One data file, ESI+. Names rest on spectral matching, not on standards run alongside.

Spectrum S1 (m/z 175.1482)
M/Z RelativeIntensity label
175.148 100 C13H19+ precursor
93.070 13 C7H9+ (C6H10 lost)
133.101 12 C10H13+ (C3H6 lost)
95.086 9 C7H11+ (C6H8 lost)
81.070 9 C6H9+ (C7H10 lost)
147.117 6 C11H15+ (C2H4 lost)
79.054 6 C6H7+ (C7H12 lost)
119.086 5 C9H11+ (C4H8 lost)
107.086 4 C8H11+ (C5H8 lost)
91.054 4 C7H7+ (C6H12 lost)
105.070 3 C8H9+ (C5H10 lost)
121.101 3 C9H13+ (C4H6 lost)
173.132 1
109.101 1 C8H13+ (C5H6 lost)
97.101 1 C7H13+ (C6H6 lost)
131.085 1 C10H11+ (C3H8 lost)
87.044 1
Result: Composition C13H19+; not identified further. (p = 1.00). RT = 4.3 min

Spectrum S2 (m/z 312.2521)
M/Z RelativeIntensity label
277.216 100 C18H29O2+ (H2O + NH3 lost)
295.226 49 C18H31O3+ (NH3 lost)
100.076 26
294.242 24 C18H32NO2+ (H2O lost)
151.112 16 C10H15O+
81.070 14 C6H9+
99.081 12 C6H11O+
121.101 11 C9H13+
93.070 11 C7H9+
95.086 11 C7H11+
135.117 8 C10H15+
107.086 8 C8H11+
79.054 7 C6H7+
109.101 7 C8H13+
147.117 7 C11H15+
161.133 7 C12H17+
184.133 7 C10H18NO2+
95.049 7 C6H7O+
137.097 6 C9H13O+
221.154 6
119.086 6 C9H11+
179.143 5 C12H19O+
Result: Composition C18H34NO3+; not identified further. (p = 1.00). RT = 4.3 min

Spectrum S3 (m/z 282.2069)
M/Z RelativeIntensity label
219.175 100 C15H23O+ (CH5NO2 lost)
247.169 82 C16H23O2+ (H2O + NH3 lost)
149.096 51 C10H13O+
265.179 37 C16H25O3+ (NH3 lost)
99.081 35 C6H11O+
164.920 35
151.112 26 C10H15O+
264.196 22 C16H26NO2+ (H2O lost)
131.086 18 C10H11+
155.107 16 C9H15O2+
166.122 11 C10H16NO+
95.086 10 C7H11+
107.085 10 C8H11+
201.163 9 C15H21+ (CH7NO3 lost)
93.070 8 C7H9+
117.070 7 C9H9+
121.101 6 C9H13+
95.049 6 C6H7O+
135.080 6 C9H11O+
79.054 6 C6H7+
137.096 6 C9H13O+
81.070 6 C6H9+
Result: Composition C16H28NO3+; not identified further. (p = 0.99). RT = 4.3 min

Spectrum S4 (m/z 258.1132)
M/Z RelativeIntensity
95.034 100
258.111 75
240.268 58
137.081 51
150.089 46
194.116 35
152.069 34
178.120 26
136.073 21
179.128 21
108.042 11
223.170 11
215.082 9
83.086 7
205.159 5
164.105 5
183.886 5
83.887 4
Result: Unknown. RT = 4.3 min

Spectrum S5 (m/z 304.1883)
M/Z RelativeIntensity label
304.189 100 C16H27NNaO3+ precursor
113.060 33 C6H9O2+
200.093 7
91.054 6 C7H7+
100.075 4 C5H10NO+
108.045 3 C6H6NO+
240.920 3
145.180 3
100.906 3
Result: Composition C16H27NNaO3+; not identified further. This ion alone may not settle the call. (p = 0.97). RT = 4.3 min

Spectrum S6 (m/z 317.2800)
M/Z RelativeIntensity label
254.211 100 C15H28NO2+ (C2H9NO lost)
256.264 32 C16H34NO+ (CH3NO2 lost)
317.280 24 C17H37N2O3+ precursor
208.206 8 C14H26N+
230.248 6 C14H32NO+ (C3H5NO2 lost)
88.039 4 C3H6NO2+
Result: Composition C17H37N2O3+; not identified further. (p = 0.94). RT = 4.4 min

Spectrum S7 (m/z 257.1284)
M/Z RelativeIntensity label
257.128 100 C15H17N2O2+ precursor
215.082 30 C12H11N2O2+ (C3H6 lost)
187.087 11 C11H11N2O+ (C4H6O lost)
200.071 7 C12H10NO2+ (*C1=CC(=O)C(Nc2ccccc2)=CC1=O)
164.071 3 C9H10NO2+ (*C1=CC(=O)C(NC(C)C)=CC1=O)
201.079 2
172.076 2 C11H10NO+ (C4H7NO lost)
94.065 2 C6H8N+ (*Nc1ccccc1)
170.060 1 C11H8NO+ (C4H9NO lost)
123.044 1 C7H7O2+
216.090 1
Result: [M+H]+, C15H16N2O2, CC(C)NC1=CC(=O)C(Nc2ccccc2)=CC1=O, IPPD-Q [level 2]. RT = 4.4 min

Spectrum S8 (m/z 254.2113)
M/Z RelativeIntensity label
254.212 100 C15H28NO2+ precursor
208.206 38 C14H26N+ (CH2O2 lost)
95.085 26 C7H11+
109.101 20 C8H13+
135.117 16 C10H15+
121.101 15 C9H13+
191.179 14 C14H23+ (CH5NO2 lost)
81.070 13 C6H9+
83.086 12 C6H11+
138.128 11 C9H16N+
152.144 9 C10H18N+
236.201 9 C15H26NO+ (H2O lost)
226.217 9 C14H28NO+ (CO lost)
107.086 7 C8H11+
97.101 7 C7H13+
149.133 7 C11H17+
166.159 7 C11H20N+ (C4H8O2 lost)
93.070 7 C7H9+
209.190 6 C14H25O+ (CH3NO lost)
87.044 6 C4H7O2+
123.117 5 C9H15+
111.117 3 C8H15+
Result: Composition C15H28NO2+; not identified further. (p = 0.99). RT = 4.4 min

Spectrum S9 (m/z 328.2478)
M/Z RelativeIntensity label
275.200 100 C18H27O2+ (2 H2O + NH3 lost)
293.211 98 C18H29O3+ (H2O + NH3 lost)
247.205 68 C17H27O+ (CH7NO3 lost)
292.227 54 C18H30NO2+ (2 H2O lost)
149.096 42 C10H13O+
179.143 35 C12H19O+
286.142 24
310.238 23 C18H32NO3+ (H2O lost)
121.101 19 C9H13+
170.117 18 C9H16NO2+
127.112 18 C8H15O+
93.070 18 C7H9+
109.101 18 C8H13+
285.133 11
135.081 10 C9H11O+
100.076 10
139.112 10 C9H15O+
196.133 10 C11H18NO2+
156.102 10 C8H14NO2+
195.138 9 C12H19O2+
95.086 9 C7H11+
139.076 9 C8H11O2+
Result: Composition C18H34NO4+; not identified further. (p = 1.00). RT = 4.4 min

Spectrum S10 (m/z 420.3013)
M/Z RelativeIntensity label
420.301 100 C27H38N3O+ precursor
361.228 48 C24H29N2O+ (C3H9N lost)
377.246 31 C24H31N3O+•
378.254 25 C24H32N3O+ (C3H6 lost)
221.107 24 C15H13N2+
333.234 20 C23H29N2+ (C4H9NO lost)
222.115 9 C15H14N2+•
149.023 4
85.101 3 C6H13+
209.106 3
221.144 2
84.956 2
80.892 2
Result: Ion formula probably C27H38N3O+. (p = 0.61). RT = 4.4 min

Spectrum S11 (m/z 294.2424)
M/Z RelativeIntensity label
179.143 100 C12H19O+
277.216 83 C18H29O2+ (NH3 lost)
127.112 37 C8H15O+
168.138 30 C10H18NO+
133.101 27 C10H13+
151.112 25 C10H15O+
294.242 23 C18H32NO2+ precursor
109.101 20 C8H13+
83.086 17 C6H11+
95.049 15 C6H7O+
81.070 15 C6H9+
93.070 15 C7H9+
107.085 14 C8H11+
95.086 13 C7H11+
259.205 12 C18H27O+ (H2O + NH3 lost)
171.138 12 C10H19O2+
231.212 12 C17H27+ (CH5NO2 lost)
119.086 11 C9H11+
105.070 11 C8H9+
135.081 10 C9H11O+
147.117 10 C11H15+
91.054 10 C7H7+
Result: Composition C18H32NO2+; not identified further. (p = 0.99). RT = 4.5 min

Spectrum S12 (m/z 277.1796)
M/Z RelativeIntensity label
235.169 100 C15H23O2+ (C2H2O lost)
277.179 98 C17H25O3+ precursor
179.107 10 C11H15O2+ (C6H10O lost)
179.143 4 C12H19O+ (C5H6O2 lost)
Result: Composition C17H25O3+; not identified further. (p = 0.99). RT = 4.5 min

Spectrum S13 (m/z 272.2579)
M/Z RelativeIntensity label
272.259 100 C16H34NO2+ precursor
254.248 44 C16H32NO+ (H2O lost)
199.097 40
104.071 13 C4H10NO2+
135.080 7
181.086 6
237.185 4
100.076 4 C5H10NO+
195.138 4
139.076 2
Result: Ion C16H34NO2+, likely [M+H]+ of C16H33NO2; structure open. (p = 0.94). RT = 4.5 min

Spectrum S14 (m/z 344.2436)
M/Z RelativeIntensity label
170.118 100 C9H16NO2+
135.080 50 C9H11O+
125.096 14 C8H13O+
153.091 10 C9H13O2+
107.086 10 C8H11+
107.049 10 C7H7O+
97.101 7 C7H13+
100.076 7 C5H10NO+
142.123 7 C8H16NO+
152.107 6 C9H14NO+
151.075 6 C9H11O2+
193.122 5
329.175 5
89.060 5
188.128 4 C9H18NO3+
Result: Composition C18H34NO5+; not identified further. (p = 0.99). RT = 4.6 min

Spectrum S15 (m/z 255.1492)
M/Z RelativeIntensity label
255.149 100 C16H19N2O+ precursor
213.102 80 C13H13N2O+ (C3H6 lost)
92.050 18 C6H6N+
212.095 11 C13H12N2O+•
237.185 6
185.107 6 C12H13N2+ (C4H6O lost)
168.081 5 C12H10N+ (C4H9NO lost)
135.055 4 C7H7N2O+
110.060 4 C6H8NO+
Result: Ion C16H19N2O+, likely [M+H]+ of C16H18N2O; structure open. (p = 0.96). RT = 4.6 min.
Ranked candidates for C16H18N2O [M+H]+: N-[4-(N-propan-2-ylanilino)phenyl]formamide, CC(C)N(c1ccccc1)c1ccc(NC=O)cc1 (0.19); CC(C)N(C=O)c1ccc(Nc2ccccc2)cc1 (in silico) (0.11); other (0.70)

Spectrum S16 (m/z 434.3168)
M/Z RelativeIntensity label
434.317 100 C28H40N3O+ precursor
375.243 40 C25H31N2O+ (C3H9N lost)
391.262 31 C25H33N3O+•
392.270 23 C25H34N3O+ (C3H6 lost)
221.107 21 C15H13N2+
347.249 16 C24H31N2+ (C4H9NO lost)
222.115 6 C15H14N2+•
417.289 2 C28H37N2O+ (NH3 lost)
209.107 2 C14H13N2+
235.123 2 C16H15N2+
Result: Composition C28H40N3O+; not identified further. (p = 0.99). RT = 4.6 min

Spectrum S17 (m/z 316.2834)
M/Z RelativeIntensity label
95.086 100 C7H11+
81.070 97 C6H9+
245.226 95 C18H29+ (H9NO3 lost)
263.237 91 C18H31O+ (2 H2O + NH3 lost)
97.101 89 C7H13+
83.086 80 C6H11+
109.101 80 C8H13+
280.263 59 C18H34NO+ (2 H2O lost)
147.117 40 C11H15+
111.117 38 C8H15+
298.274 37 C18H36NO2+ (H2O lost)
133.101 35 C10H13+
161.132 33 C12H17+
123.117 32 C9H15+
299.257 31 C18H35O3+ (NH3 lost)
121.101 30 C9H13+
119.086 28 C9H11+
107.086 26 C8H11+
149.133 23 C11H17+
281.247 23 C18H33O2+ (H2O + NH3 lost)
163.148 23 C12H19+
175.148 22
Result: Composition C18H38NO3+; not identified further. (p = 1.00). RT = 4.6 min

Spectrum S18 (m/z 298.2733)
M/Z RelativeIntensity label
95.086 100 C7H11+
97.101 99 C7H13+
83.086 90 C6H11+
81.070 82 C6H9+
245.227 71 C18H29+ (2 H2O + NH3 lost)
109.101 65 C8H13+
263.236 61 C18H31O+ (H2O + NH3 lost)
263.202 45
111.117 38 C8H15+
155.143 35 C10H19O+
123.117 35 C9H15+
133.102 34 C10H13+
119.086 32 C9H11+
147.117 30 C11H15+
127.112 29 C8H15O+
161.133 26 C12H17+
141.127 25 C9H17O+
281.248 25 C18H33O2+ (NH3 lost)
175.148 25
137.133 23 C10H17+
107.085 23 C8H11+
121.101 23 C9H13+
Result: Composition C18H36NO2+; not identified further. Likely class: Fatty Acyls. (p = 1.00). RT = 4.6 min

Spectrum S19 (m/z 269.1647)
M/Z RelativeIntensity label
269.165 100 C17H21N2O+ precursor
227.118 86 C14H15N2O+ (C3H6 lost)
185.107 16 C12H13N2+ (C5H8O lost)
226.110 16 C14H14N2O+•
92.049 7 C6H6N+
209.108 6 C14H13N2+ (C3H8O lost)
184.099 5
93.057 4
168.081 4 C12H10N+
186.092 4 C12H12NO+ (C5H9N lost)
Result: Ion C17H21N2O+, likely [M+H]+ of C17H20N2O; structure open. (p = 0.98). RT = 4.7 min.
Ranked candidates for C17H20N2O [M+H]+: CC(=O)Nc1ccc(N(c2ccccc2)C(C)C)cc1 (in silico) (0.15); other (0.85)

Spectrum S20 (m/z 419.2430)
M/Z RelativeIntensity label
355.227 100 C23H31O3+ (CH2O2 + H2O lost)
327.232 64 C22H31O2+ (C2H4O4 lost)
373.238 43 C23H33O4+ (CH2O2 lost)
401.232 42 C24H33O5+ (H2O lost)
309.221 26 C22H29O+
281.226 14 C21H29+
121.101 12 C9H13+
337.215 10 C23H29O2+ (CH6O4 lost)
149.023 9 C8H5O3+
273.148 8 C17H21O3+
173.132 8 C13H17+
147.117 7 C11H15+
193.123 7 C12H17O2+
175.148 7 C13H19+
383.221 7 C24H31O4+ (2 H2O lost)
219.138 7 C14H19O2+
95.086 5 C7H11+
159.117 5 C12H15+
109.101 5 C8H13+
107.086 5 C8H11+
135.117 5 C10H15+
119.086 4 C9H11+
Result: Composition C24H35O6+; not identified further. (p = 1.00). RT = 4.7 min

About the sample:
Source: Amycolatopsis
Mass spectrometer: Q-Exactive
Study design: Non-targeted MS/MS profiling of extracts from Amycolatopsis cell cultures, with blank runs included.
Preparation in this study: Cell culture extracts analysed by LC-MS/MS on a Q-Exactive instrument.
Material: cell culture extract
Method: Q-Exactive LC-MS/MS
Title: Amycolatopsis Extracts
Repository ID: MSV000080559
